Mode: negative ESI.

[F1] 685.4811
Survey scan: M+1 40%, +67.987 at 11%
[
255.2337 47.0
279.2330 100.0 (C18H31O2-)
423.2547 12.5
685.4807 16.8 (precursor)
]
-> C38H70O8P-; most likely C38H71O8P as [M-H]-. No structure assigned. Class: Glycerophospholipids. (p = 0.98). tR 563 s. Energy setting: 30.
Candidates for C38H71O8P [M-H]-, with the chance of each: CCCCCC=CCC=CCCCCCCCC(=O)OCC(COP(=O)(O)OC)OC(=O)CCCCCCCCCCCCCCC (in silico): 0.13 | CCCCCCC=CCCCCCCCC(=O)OCC(COP(=O)(O)OC)OC(=O)CCCCCCCC=CCCCCCCCC: 0.11 | CCCCCCCC=CCCCCCCCC(=O)OCC(COP(=O)(O)OC)OC(=O)CCCCCCCC=CCCCCCCC: 0.04 | not listed: 0.72

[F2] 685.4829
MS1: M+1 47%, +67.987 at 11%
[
255.2329 32.8 (C16H31O2-)
279.2328 100.0 (C18H31O2-)
423.2521 6.4 (C20H40O7P-)
685.4814 6.5 (precursor)
]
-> C38H70O8P-; most likely C38H71O8P as [M-H]-. No structure assigned. Class: Glycerophospholipids. (p = 0.98). tR 573 s. Energy setting: 30.
Candidates for C38H71O8P [M-H]-, with the chance of each: CCCCCC=CCC=CCCCCCCCC(=O)OCC(COP(=O)(O)OC)OC(=O)CCCCCCCCCCCCCCC (in silico): 0.13 | CCCCCCC=CCCCCCCCC(=O)OCC(COP(=O)(O)OC)OC(=O)CCCCCCCC=CCCCCCCCC: 0.11 | CCCCCCCC=CCCCCCCCC(=O)OCC(COP(=O)(O)OC)OC(=O)CCCCCCCC=CCCCCCCC: 0.04 | not listed: 0.72

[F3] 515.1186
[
135.0459 58.0 (C8H7O2-)
179.0353 55.8 (C9H7O4-)
191.0557 100.0 (C7H11O6-)
]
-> Isochlorogenic acid A, O=C(C=Cc1ccc(O)c(O)c1)OC1CC(O)(C(=O)O)CC(OC(=O)C=Cc2ccc(O)c(O)c2)C1O or a close isomer (C25H24O12, [M-H]-). Class: Organooxygen compounds. (p = 0.90). tR 592 s. Energy setting: 30.
Candidates for C25H24O12 [M-H]-, with the chance of each: 3,4-di-O-caffeoylquinic acid, O=C(C=Cc1ccc(O)c(O)c1)OC1CC(O)(C(=O)O)CC(O)C1OC(=O)C=Cc1ccc(O)c(O)c1: 0.30 | Isochlorogenic acid A, O=C(C=Cc1ccc(O)c(O)c1)OC1CC(O)(C(=O)O)CC(OC(=O)C=Cc2ccc(O)c(O)c2)C1O: 0.05 | not listed: 0.65

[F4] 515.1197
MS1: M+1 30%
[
179.0349 82.0 (C9H7O4-)
191.0556 100.0 (C7H11O6-)
353.0862 47.0 (C16H17O9-)
480.5709 23.3
]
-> Ion formula C25H23O12-; adduct and structure open. (p = 1.00). tR 602 s. Energy setting: 30.
Candidates for C25H24O12 [M-H]-, with the chance of each: Cynarin, O=C(C=Cc1ccc(O)c(O)c1)OC1CC(OC(=O)C=Cc2ccc(O)c(O)c2)(C(=O)O)CC(O)C1O: 0.14 | Isochlorogenic acid A, O=C(C=Cc1ccc(O)c(O)c1)OC1CC(O)(C(=O)O)CC(OC(=O)C=Cc2ccc(O)c(O)c2)C1O: 0.13 | 3,4-di-O-caffeoylquinic acid, O=C(C=Cc1ccc(O)c(O)c1)OC1CC(O)(C(=O)O)CC(O)C1OC(=O)C=Cc1ccc(O)c(O)c1: 0.06 | O=C(C=Cc1ccc(O)c(O)c1)OC1CCC(OC(=O)C=Cc2ccc(O)c(O)c2)(C(=O)O)C(O)C1O: 0.03 | not listed: 0.64

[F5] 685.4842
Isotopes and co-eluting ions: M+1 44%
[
255.2324 31.8 (C16H31O2-)
279.2326 100.0 (C18H31O2-)
423.2475 12.0
685.4880 10.4 (precursor)
]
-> CCCCCC=CCC=CCCCCCCCC(=O)OC(COC(=O)CCCCCCCCCCCCCCC)COP(=O)(O)OC or a close isomer (C38H71O8P, [M-H]-). Class: Glycerophospholipids. (p = 0.96). tR 604 s. Energy setting: 30.
Candidates for C38H71O8P [M-H]-, with the chance of each: CCCCCC=CCC=CCCCCCCCC(=O)OC(COC(=O)CCCCCCCCCCCCCCC)COP(=O)(O)OC: 0.16 | CCCCCCCC=CCCCCCCCC(=O)OCC(COP(=O)(O)OC)OC(=O)CCCCCCCC=CCCCCCCC: 0.05 | CCCCCCC=CCC=CCCCCCCCC(=O)OC(COC(=O)CCCCCCCCCCCCCC)COP(=O)(O)OC: 0.04 | CCCCCC=CCC=CCCCCCCCC(=O)OCC(COP(=O)(O)OC)OC(=O)CCCCCCCCCCCCCCC (in silico): 0.03 | not listed: 0.72

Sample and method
Sample origin: Ipomoea batatas
MS platform: Shimadzu LCMS-9030
This injection: method: reversed-phase C18, negative mode, Shimadzu LCMS-9030 qTOF; extract: 80% methanol; strain: Jane; material: leaves; sample source: leaves Biological Replication
Dataset: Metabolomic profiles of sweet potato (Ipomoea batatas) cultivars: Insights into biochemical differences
